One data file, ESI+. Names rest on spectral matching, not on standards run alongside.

{"spectrum": "S1", "energy": 27.5, "precursor_mz": 270.0971, "z": "1+", "mz_array": [147.050, 138.055, 133.050, 133.035, 131.019, 129.039, 119.019, 116.986, 115.024, 98.976, 97.029, 96.045, 85.029, 73.029, 70.066, 69.968, 69.034, 57.034, 56.966, 55.019], "intensity_array": [0.03, 1.00, 0.02, 0.06, 0.02, 0.02, 0.06, 0.02, 0.05, 0.03, 0.04, 0.02, 0.06, 0.03, 0.05, 0.02, 0.04, 0.04, 0.04, 0.02], "assignment": ["", "C7H8NO2+", "", "", "", "", "", "", "", "", "", "", "C4H5O2+", "", "C4H8N+", "", "C4H5O+", "", "", ""]}
-> The ion is C12H16NO6+. Estimated probability 0.93.

{"spectrum": "S2", "energy": 27.5, "precursor_mz": 271.0959, "z": "1+", "mz_array": [271.096, 242.093, 239.070, 228.077, 221.059, 212.083, 211.075, 200.083, 197.060, 196.052, 193.063, 185.059, 183.080, 182.072, 181.064, 169.065, 168.057, 165.070, 155.085, 153.070, 153.018, 152.062, 141.070, 137.059, 121.065, 119.049, 109.101, 105.070, 95.086, 95.050, 93.070, 91.055, 81.070, 79.055, 67.055, 55.019], "intensity_array": [1.00, 0.06, 0.11, 0.07, 0.15, 0.06, 0.46, 0.06, 0.09, 0.09, 0.13, 0.07, 0.47, 0.09, 0.20, 0.07, 0.15, 0.87, 0.19, 0.39, 0.08, 0.10, 0.09, 0.08, 0.05, 0.17, 0.06, 0.07, 0.08, 0.05, 0.07, 0.19, 0.11, 0.06, 0.08, 0.07], "assignment": ["precursor", "", "C15H11O3+ (loss of CH4O)", "", "C15H9O2+ (loss of CH6O2)", "", "C14H11O2+ (loss of C2H4O2)", "", "C13H9O2+ (loss of C3H6O2)", "C13H8O2+•", "", "", "C13H11O+ (loss of C3H4O3)", "", "C13H9O+ (loss of C3H6O3)", "C12H9O+", "C12H8O+•", "C13H9+", "C12H11+", "C12H9+", "C7H5O4+", "C12H8+•", "C11H9+", "C8H9O2+", "C8H9O+", "C8H7O+", "", "C8H9+", "", "C6H7O+", "C7H9+", "C7H7+", "C6H9+", "C6H7+", "C5H7+", "C3H3O+"]}
-> Ion C16H15O4+, likely [M+H]+ of C16H14O4; structure open. Estimated probability 0.87.
Possible structures for C16H14O4 [M+H]+ (probability): COc1cc(C=Cc2ccc(O)c(C=O)c2)ccc1O, p=0.09 | COc1cc(C=Cc2ccc(O)cc2)cc(C=O)c1O (in silico), p=0.04 | none of these, p=0.87

{"spectrum": "S3", "energy": 27.5, "precursor_mz": 271.0960, "z": "1+", "mz_array": [271.096, 242.094, 239.070, 228.077, 221.059, 212.083, 211.075, 210.067, 207.043, 200.083, 197.060, 196.052, 193.063, 185.060, 183.080, 182.073, 181.064, 169.065, 168.057, 165.070, 155.085, 154.078, 153.070, 153.018, 152.062, 141.070, 137.060, 121.065, 119.049, 107.049, 105.070, 95.050, 91.055, 81.070, 67.055, 55.019], "intensity_array": [1.00, 0.05, 0.09, 0.07, 0.17, 0.06, 0.50, 0.06, 0.06, 0.07, 0.09, 0.10, 0.14, 0.09, 0.47, 0.10, 0.22, 0.09, 0.14, 0.90, 0.19, 0.05, 0.37, 0.10, 0.10, 0.08, 0.09, 0.05, 0.17, 0.05, 0.05, 0.06, 0.21, 0.10, 0.06, 0.06], "assignment": ["precursor", "", "C15H11O3+ (loss of CH4O)", "", "C15H9O2+ (loss of CH6O2)", "", "C14H11O2+ (loss of C2H4O2)", "", "", "", "C13H9O2+ (loss of C3H6O2)", "C13H8O2+•", "", "C12H9O2+ (loss of C4H6O2)", "C13H11O+ (loss of C3H4O3)", "C13H10O+•", "C13H9O+ (loss of C3H6O3)", "C12H9O+", "C12H8O+•", "C13H9+", "C12H11+", "", "C12H9+", "C7H5O4+", "C12H8+•", "C11H9+", "C8H9O2+", "C8H9O+", "C8H7O+", "C7H7O+", "C8H9+", "C6H7O+", "C7H7+", "C6H9+", "C5H7+", "C3H3O+"]}
-> Ion C16H15O4+, likely [M+H]+ of C16H14O4; structure open. Estimated probability 0.88.
Possible structures for C16H14O4 [M+H]+ (probability): COc1cc(C=Cc2ccc(O)c(C=O)c2)ccc1O, p=0.09 | COc1cc(C=Cc2ccc(O)cc2)cc(C=O)c1O (in silico), p=0.04 | none of these, p=0.87

{"spectrum": "S4", "energy": 27.5, "precursor_mz": 271.1437, "z": "1+", "mz_array": [271.144, 256.120, 255.112, 253.133, 243.149, 241.097, 228.125, 227.118, 226.122, 215.154, 214.109, 213.102, 211.099, 210.091, 199.086, 198.128, 197.083, 196.075, 183.104, 182.096, 169.089, 168.081, 157.101, 153.018, 133.101, 108.081, 107.086, 106.065, 105.070, 96.081, 93.070, 91.055, 81.070, 79.055, 69.889, 67.055], "intensity_array": [1.00, 0.39, 0.33, 0.04, 0.24, 0.02, 0.30, 0.24, 0.29, 0.03, 0.04, 0.12, 0.15, 0.02, 0.07, 0.08, 0.07, 0.04, 0.08, 0.03, 0.05, 0.06, 0.02, 0.02, 0.03, 0.08, 0.02, 0.02, 0.03, 0.03, 0.02, 0.02, 0.05, 0.03, 0.04, 0.03], "assignment": ["precursor", "C15H16N2O2+•", "C15H15N2O2+ (loss of CH4)", "C16H17N2O+ (loss of H2O)", "C15H19N2O+ (loss of CO)", "C14H13N2O2+ (loss of C2H6)", "C14H16N2O+•", "C14H15N2O+ (loss of C2H4O)", "C15H16NO+ (loss of CH3NO)", "C14H19N2+ (loss of C2O2)", "", "C13H13N2O+ (loss of C3H6O)", "C14H13NO+•", "C14H12NO+ (loss of C2H7NO)", "C12H11N2O+ (loss of C4H8O)", "C14H16N+ (loss of C2H3NO2)", "C13H11NO+•", "C13H10NO+ (loss of C3H9NO)", "C13H13N+•", "C13H12N+ (loss of C3H7NO2)", "C12H11N+•", "C12H10N+", "C12H13+", "", "C10H13+", "C7H10N+", "C8H11+", "C7H8N+", "C8H9+", "C6H10N+", "C7H9+", "C7H7+", "C6H9+", "C6H7+", "", "C5H7+"]}
-> Ion C16H19N2O2+, likely [M+H]+ of C16H18N2O2; structure open. Estimated probability 0.92.

{"spectrum": "S5", "energy": 27.5, "precursor_mz": 271.2263, "z": "1+", "mz_array": [217.195, 211.075, 183.080, 171.029, 165.070, 161.132, 153.018, 149.132, 147.116, 145.028, 135.117, 133.101, 123.117, 121.101, 121.028, 119.086, 119.049, 109.101, 107.086, 105.070, 97.065, 95.086, 95.050, 93.070, 91.055, 85.065, 83.086, 81.070, 79.055, 71.050, 69.071, 68.998, 67.055, 67.019, 57.071, 55.055], "intensity_array": [0.10, 0.10, 0.08, 0.13, 0.13, 0.13, 0.83, 0.13, 0.13, 0.13, 0.27, 0.18, 0.09, 0.25, 0.10, 0.21, 0.38, 0.24, 0.22, 0.20, 0.19, 0.59, 0.10, 0.45, 0.40, 0.23, 0.26, 0.83, 0.38, 0.16, 0.49, 0.08, 1.00, 0.12, 0.11, 0.33], "assignment": ["C16H25+ (loss of 3 H2O)", "", "", "", "", "", "", "C11H17+", "C11H15+", "", "C10H15+", "C10H13+", "C9H15+", "C9H13+", "", "C9H11+", "", "C8H13+", "C8H11+", "C8H9+", "C6H9O+", "C7H11+", "C6H7O+", "C7H9+", "C7H7+", "C5H9O+", "C6H11+", "C6H9+", "C6H7+", "C4H7O+", "C5H9+", "C3HO2+", "C5H7+", "C4H3O+", "C4H9+", "C4H7+"]}
-> The ion is C16H31O3+. Estimated probability 0.98.

{"spectrum": "S6", "energy": 27.5, "precursor_mz": 272.1852, "z": "1+", "mz_array": [254.157, 177.127, 159.117, 153.054, 143.070, 141.055, 137.060, 133.101, 131.085, 125.060, 121.065, 119.050, 113.096, 112.076, 109.065, 107.086, 107.049, 105.070, 97.065, 95.086, 95.050, 93.071, 91.055, 84.081, 83.086, 83.050, 81.070, 81.034, 79.055, 71.050, 69.071, 69.034, 67.055, 57.071, 55.055, 55.019], "intensity_array": [0.61, 0.07, 0.07, 0.12, 0.06, 0.07, 0.29, 0.05, 0.05, 0.07, 0.07, 0.08, 0.09, 1.00, 0.19, 0.06, 0.26, 0.08, 0.10, 0.32, 0.35, 0.18, 0.19, 0.07, 0.11, 0.06, 0.37, 0.47, 0.30, 0.11, 0.09, 0.14, 0.26, 0.05, 0.16, 0.09], "assignment": ["", "C12H17O+ (loss of C2H9NO3)", "C12H15+", "", "C7H11O3+", "C7H9O3+", "C8H9O2+", "C10H13+", "C10H11+", "C7H9O2+", "C8H9O+", "C8H7O+", "C7H13O+", "", "C7H9O+", "C8H11+", "C7H7O+", "C8H9+", "C6H9O+", "C7H11+", "C6H7O+", "C7H9+", "C7H7+", "", "C6H11+", "C5H7O+", "C6H9+", "C5H5O+", "C6H7+", "C4H7O+", "C5H9+", "C4H5O+", "C5H7+", "C4H9+", "C4H7+", "C3H3O+"]}
-> The ion is C14H26NO4+. Estimated probability 0.94.

{"spectrum": "S7", "energy": 27.5, "precursor_mz": 273.2573, "z": "1+", "mz_array": [273.257, 217.195, 203.179, 191.179, 189.164, 177.163, 175.148, 165.163, 163.148, 161.133, 153.018, 151.148, 149.132, 147.117, 137.132, 135.117, 133.102, 125.132, 123.117, 121.101, 119.086, 109.101, 107.086, 105.070, 97.102, 95.086, 93.070, 91.055, 83.086, 81.070, 79.055, 70.890, 69.071, 67.055, 57.071, 55.055], "intensity_array": [1.00, 0.31, 0.20, 0.10, 0.21, 0.20, 0.14, 0.04, 0.22, 0.25, 0.05, 0.07, 0.53, 0.22, 0.15, 0.28, 0.18, 0.04, 0.42, 0.50, 0.27, 0.57, 0.58, 0.24, 0.14, 0.75, 0.41, 0.13, 0.12, 0.79, 0.17, 0.10, 0.41, 0.27, 0.09, 0.20], "assignment": ["precursor", "C16H25+ (loss of C4H8)", "C15H23+ (loss of C5H10)", "C14H23+ (loss of C6H10)", "C14H21+ (loss of C6H12)", "C13H21+ (loss of C7H12)", "C13H19+ (loss of C7H14)", "", "C12H19+", "C12H17+", "", "C11H19+", "C11H17+", "C11H15+", "C10H17+", "C10H15+", "C10H13+", "C9H17+", "C9H15+", "C9H13+", "C9H11+", "C8H13+", "C8H11+", "C8H9+", "C7H13+", "C7H11+", "C7H9+", "C7H7+", "C6H11+", "C6H9+", "C6H7+", "", "C5H9+", "C5H7+", "C4H9+", "C4H7+"]}
-> The ion is C20H33+. Estimated probability 1.00.

{"spectrum": "S8", "energy": 27.5, "precursor_mz": 275.0481, "z": "1+", "mz_array": [275.048, 227.077, 226.073, 211.086, 210.079, 209.071, 195.092, 194.084, 193.076, 182.084, 119.086, 116.986, 116.107, 108.045, 105.070, 98.976, 95.086, 95.050, 93.070, 92.050, 91.055, 81.071, 81.034, 79.055, 71.050, 70.066, 67.055, 55.055], "intensity_array": [1.00, 0.01, 0.17, 0.03, 0.01, 0.01, 0.06, 0.15, 0.03, 0.01, 0.01, 0.01, 0.01, 0.01, 0.01, 0.01, 0.01, 0.01, 0.01, 0.01, 0.01, 0.01, 0.01, 0.01, 0.01, 0.01, 0.01, 0.01], "assignment": ["precursor", "", "C13H10N2O2+•", "C13H11N2O+ (loss of O2S)", "", "", "C13H11N2+ (piece *c1ccc2[nH]c(-c3ccccc3)nc2c1)", "C13H10N2+•", "C13H9N2+ (piece *c1ccc2[nH]c(-c3ccccc3)nc2c1)", "", "", "", "", "C6H6NO+", "", "", "", "", "", "", "", "", "", "", "", "", "", ""]}
-> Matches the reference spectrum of Ensulizole. Formula C13H10N2O3S, ion [M+H]+, structure O=S(=O)(O)c1ccc2[nH]c(-c3ccccc3)nc2c1. Stereochemistry is not determined.

{"spectrum": "S9", "energy": 27.5, "precursor_mz": 275.2002, "z": "1+", "mz_array": [275.200, 257.190, 239.180, 173.132, 163.111, 161.132, 159.117, 157.101, 149.096, 147.117, 145.101, 143.085, 135.117, 135.080, 133.101, 131.085, 123.080, 121.101, 119.086, 117.070, 109.101, 109.065, 107.086, 107.049, 105.070, 95.086, 95.050, 93.070, 91.055, 83.086, 81.070, 79.055, 69.071, 67.055, 57.034, 55.055], "intensity_array": [1.00, 0.12, 0.08, 0.14, 0.06, 0.06, 0.18, 0.08, 0.08, 0.25, 0.18, 0.05, 0.06, 0.06, 0.35, 0.18, 0.06, 0.12, 0.41, 0.11, 0.07, 0.09, 0.24, 0.06, 0.67, 0.14, 0.06, 0.24, 0.43, 0.05, 0.31, 0.24, 0.10, 0.23, 0.05, 0.17], "assignment": ["precursor", "C18H25O+ (loss of H2O)", "C18H23+ (loss of 2 H2O)", "C13H17+", "C11H15O+", "C12H17+", "C12H15+", "C12H13+", "C10H13O+", "C11H15+", "C11H13+", "C11H11+", "C10H15+", "C9H11O+", "C10H13+", "C10H11+", "C8H11O+", "C9H13+", "C9H11+", "C9H9+", "C8H13+", "C7H9O+", "C8H11+", "C7H7O+", "C8H9+", "C7H11+", "C6H7O+", "C7H9+", "C7H7+", "C6H11+", "C6H9+", "C6H7+", "C5H9+", "C5H7+", "C3H5O+", "C4H7+"]}
-> The ion is C18H27O2+. Likely class: Fatty Acyls. Estimated probability 1.00.

{"spectrum": "S10", "energy": 27.5, "precursor_mz": 275.2002, "z": "1+", "mz_array": [275.200, 257.189, 239.179, 229.195, 183.116, 173.132, 161.132, 159.117, 149.096, 147.117, 145.101, 135.117, 135.080, 133.101, 131.085, 123.081, 121.101, 121.065, 119.086, 117.070, 109.101, 109.065, 107.086, 107.049, 105.070, 95.086, 95.050, 93.070, 91.055, 83.086, 81.070, 79.055, 69.071, 67.055, 55.055, 55.018], "intensity_array": [1.00, 0.11, 0.05, 0.04, 0.04, 0.05, 0.06, 0.09, 0.06, 0.18, 0.16, 0.05, 0.08, 0.40, 0.16, 0.06, 0.09, 0.04, 0.37, 0.10, 0.06, 0.07, 0.17, 0.05, 0.60, 0.18, 0.05, 0.21, 0.41, 0.05, 0.29, 0.21, 0.09, 0.21, 0.14, 0.04], "assignment": ["precursor", "C18H25O+ (loss of H2O)", "C18H23+ (loss of 2 H2O)", "C17H25+ (loss of CH2O2)", "", "C13H17+", "C12H17+", "C12H15+", "C10H13O+", "C11H15+", "C11H13+", "C10H15+", "C9H11O+", "C10H13+", "C10H11+", "C8H11O+", "C9H13+", "C8H9O+", "C9H11+", "C9H9+", "C8H13+", "C7H9O+", "C8H11+", "C7H7O+", "C8H9+", "C7H11+", "C6H7O+", "C7H9+", "C7H7+", "C6H11+", "C6H9+", "C6H7+", "C5H9+", "C5H7+", "C4H7+", "C3H3O+"]}
-> The ion is C18H27O2+. Estimated probability 1.00.

{"spectrum": "S11", "energy": 27.5, "precursor_mz": 276.1590, "z": "1+", "mz_array": [276.159, 248.164, 232.169, 217.145, 214.159, 204.174, 190.122, 162.127, 148.112, 147.104, 146.096, 133.101, 133.089, 132.081, 120.081, 107.086, 105.070, 100.076, 91.055, 67.055, 57.071, 57.034, 55.055], "intensity_array": [1.00, 0.02, 0.71, 0.05, 0.02, 0.05, 0.03, 0.02, 0.80, 0.03, 0.04, 0.24, 0.07, 0.06, 0.02, 0.02, 0.09, 0.25, 0.03, 0.05, 0.02, 0.09, 0.02], "assignment": ["precursor", "", "C15H22NO+ (loss of CO2)", "", "", "C14H22N+ (loss of C2O3)", "C12H16NO+ (loss of C4H6O2)", "", "C10H14N+", "", "C10H12N+", "C10H13+", "", "C9H10N+", "", "", "C8H9+", "C5H10NO+", "", "C5H7+", "", "C3H5O+", ""]}
-> The ion is C16H22NO3+. Estimated probability 0.98.

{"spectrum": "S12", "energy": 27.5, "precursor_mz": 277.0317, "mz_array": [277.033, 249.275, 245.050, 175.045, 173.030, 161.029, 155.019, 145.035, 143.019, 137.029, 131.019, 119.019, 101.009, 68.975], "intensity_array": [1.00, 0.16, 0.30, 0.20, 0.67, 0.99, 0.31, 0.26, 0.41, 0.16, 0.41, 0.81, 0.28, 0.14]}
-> Not annotated.

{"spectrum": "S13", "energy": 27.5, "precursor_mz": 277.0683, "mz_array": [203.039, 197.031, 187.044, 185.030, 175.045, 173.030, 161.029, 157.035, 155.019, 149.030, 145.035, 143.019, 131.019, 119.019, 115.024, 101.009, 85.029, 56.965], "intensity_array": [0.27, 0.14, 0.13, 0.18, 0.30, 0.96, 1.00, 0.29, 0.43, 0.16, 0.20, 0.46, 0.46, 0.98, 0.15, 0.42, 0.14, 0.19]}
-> No annotation.

{"spectrum": "S14", "energy": 27.5, "precursor_mz": 277.2155, "z": "1+", "mz_array": [277.216, 259.207, 221.153, 171.117, 163.148, 161.132, 159.116, 157.102, 149.132, 147.117, 145.100, 135.117, 133.101, 131.086, 129.070, 123.117, 121.101, 119.085, 109.101, 109.065, 107.086, 105.070, 97.102, 97.065, 95.086, 95.049, 93.070, 91.055, 83.086, 81.070, 79.055, 69.071, 67.055, 57.071, 55.055, 53.039], "intensity_array": [0.59, 0.04, 0.03, 0.03, 0.03, 0.04, 0.05, 0.03, 0.19, 0.05, 0.03, 0.43, 0.11, 0.04, 0.02, 0.03, 0.43, 0.09, 0.12, 0.03, 0.50, 0.18, 0.05, 0.03, 0.26, 0.07, 1.00, 0.32, 0.06, 0.35, 0.75, 0.16, 0.32, 0.03, 0.14, 0.04], "assignment": ["precursor", "C18H27O+ (loss of H2O)", "", "", "C12H19+", "C12H17+", "C12H15+", "", "C11H17+", "C11H15+", "C11H13+", "C10H15+", "C10H13+", "C10H11+", "C10H9+", "C9H15+", "C9H13+", "C9H11+", "C8H13+", "C7H9O+", "C8H11+", "C8H9+", "C7H13+", "C6H9O+", "C7H11+", "C6H7O+", "C7H9+", "C7H7+", "C6H11+", "C6H9+", "C6H7+", "C5H9+", "C5H7+", "C4H9+", "C4H7+", ""]}
-> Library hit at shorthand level: FA 18:3;O | C18H30O3 | [M+H-H2O]+. The places of the oxygens and of any double bond are not determined.

{"spectrum": "S15", "energy": 27.5, "precursor_mz": 277.2158, "z": "1+", "mz_array": [277.216, 259.204, 235.169, 171.116, 163.148, 161.132, 159.117, 149.132, 147.117, 145.101, 135.117, 133.101, 131.085, 123.117, 121.101, 119.086, 111.081, 109.101, 109.065, 107.086, 105.070, 97.101, 95.086, 95.050, 93.070, 91.055, 85.065, 83.086, 83.050, 81.070, 79.055, 69.071, 67.055, 57.071, 55.055, 53.039], "intensity_array": [0.75, 0.06, 0.08, 0.04, 0.04, 0.08, 0.07, 0.23, 0.10, 0.05, 0.49, 0.16, 0.05, 0.04, 0.45, 0.13, 0.04, 0.16, 0.04, 0.47, 0.17, 0.04, 0.30, 0.10, 1.00, 0.33, 0.04, 0.09, 0.04, 0.40, 0.67, 0.16, 0.41, 0.06, 0.16, 0.04], "assignment": ["precursor", "", "C15H23O2+ (loss of C3H6)", "", "C12H19+", "C12H17+", "C12H15+", "C11H17+", "C11H15+", "C11H13+", "C10H15+", "C10H13+", "C10H11+", "C9H15+", "C9H13+", "C9H11+", "", "C8H13+", "", "C8H11+", "C8H9+", "", "C7H11+", "C6H7O+", "C7H9+", "C7H7+", "C5H9O+", "C6H11+", "", "C6H9+", "C6H7+", "C5H9+", "C5H7+", "C4H9+", "C4H7+", ""]}
-> The ion is C18H29O2+. Estimated probability 1.00.

{"spectrum": "S16", "energy": 27.5, "precursor_mz": 277.2158, "z": "1+", "mz_array": [277.216, 259.205, 235.169, 221.153, 213.164, 171.117, 163.148, 161.132, 149.132, 149.096, 147.116, 145.101, 135.117, 133.101, 131.085, 123.117, 121.101, 119.086, 117.070, 109.101, 107.086, 105.070, 97.101, 95.086, 95.050, 93.070, 91.055, 83.086, 81.070, 79.055, 71.050, 69.071, 67.055, 57.071, 55.055, 53.039], "intensity_array": [0.53, 0.03, 0.04, 0.03, 0.04, 0.02, 0.06, 0.03, 0.22, 0.02, 0.06, 0.03, 0.53, 0.14, 0.04, 0.04, 0.41, 0.10, 0.02, 0.11, 0.51, 0.14, 0.04, 0.25, 0.07, 1.00, 0.25, 0.08, 0.37, 0.75, 0.03, 0.15, 0.32, 0.02, 0.16, 0.04], "assignment": ["precursor", "", "C15H23O2+ (loss of C3H6)", "C14H21O2+ (loss of C4H8)", "", "", "C12H19+", "C12H17+", "C11H17+", "", "C11H15+", "C11H13+", "C10H15+", "C10H13+", "C10H11+", "C9H15+", "C9H13+", "C9H11+", "C9H9+", "C8H13+", "C8H11+", "C8H9+", "C7H13+", "C7H11+", "C6H7O+", "C7H9+", "C7H7+", "C6H11+", "C6H9+", "C6H7+", "", "C5H9+", "C5H7+", "C4H9+", "C4H7+", ""]}
-> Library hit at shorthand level: FA 18:3;O | C18H30O3 | [M+H-H2O]+.

{"spectrum": "S17", "energy": 27.5, "precursor_mz": 277.2158, "z": "1+", "mz_array": [277.216, 259.205, 235.169, 221.154, 175.149, 163.148, 161.132, 149.132, 149.096, 147.117, 145.101, 135.117, 133.101, 131.085, 129.070, 123.117, 121.101, 119.086, 117.070, 109.101, 107.086, 105.070, 97.101, 95.086, 95.050, 93.070, 91.055, 83.086, 81.070, 79.055, 71.050, 69.071, 67.055, 57.071, 55.055, 53.039], "intensity_array": [0.49, 0.03, 0.04, 0.04, 0.02, 0.05, 0.04, 0.20, 0.02, 0.06, 0.04, 0.42, 0.11, 0.04, 0.02, 0.02, 0.44, 0.11, 0.04, 0.11, 0.49, 0.12, 0.04, 0.23, 0.06, 1.00, 0.27, 0.07, 0.34, 0.74, 0.02, 0.13, 0.28, 0.03, 0.16, 0.05], "assignment": ["precursor", "", "C15H23O2+ (loss of C3H6)", "C14H21O2+ (loss of C4H8)", "", "C12H19+", "C12H17+", "C11H17+", "", "C11H15+", "", "C10H15+", "C10H13+", "C10H11+", "", "", "C9H13+", "C9H11+", "", "C8H13+", "C8H11+", "C8H9+", "", "C7H11+", "C6H7O+", "C7H9+", "C7H7+", "C6H11+", "C6H9+", "C6H7+", "", "C5H9+", "C5H7+", "", "C4H7+", "C4H5+"]}
-> The ion is C18H29O2+. Estimated probability 1.00.

{"spectrum": "S18", "energy": 27.5, "precursor_mz": 279.1369, "z": "1+", "mz_array": [279.137, 262.111, 162.022, 159.084, 149.023, 144.011, 121.029, 116.017, 107.086, 105.070, 95.086, 91.055, 88.022, 86.990, 83.086, 81.070, 76.040, 76.022, 67.055, 58.996, 57.071, 55.055], "intensity_array": [0.03, 0.19, 1.00, 0.08, 0.57, 0.30, 0.03, 0.64, 0.02, 0.02, 0.02, 0.03, 0.05, 0.16, 0.33, 0.04, 0.05, 0.08, 0.03, 0.20, 0.07, 0.42], "assignment": ["precursor", "C11H20NO4S+ (loss of NH3)", "C5H8NO3S+", "C8H15OS+", "C8H5O3+", "C5H6NO2S+", "", "C4H6NOS+", "", "", "", "", "C3H6NS+", "C3H3OS+", "C6H11+", "C6H9+", "C2H6NO2+", "C2H6NS+", "", "C2H3S+", "C4H9+", "C4H7+"]}
-> The ion is C11H23N2O4S+. Likely class: Carboxylic acids and derivatives. Estimated probability 0.99.

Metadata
Source given for the study: Catalpa ovata
Instrument: Q Exactive
Study: Reference metabolome of Catalpa ovata, several tissues, redundant spectra removed
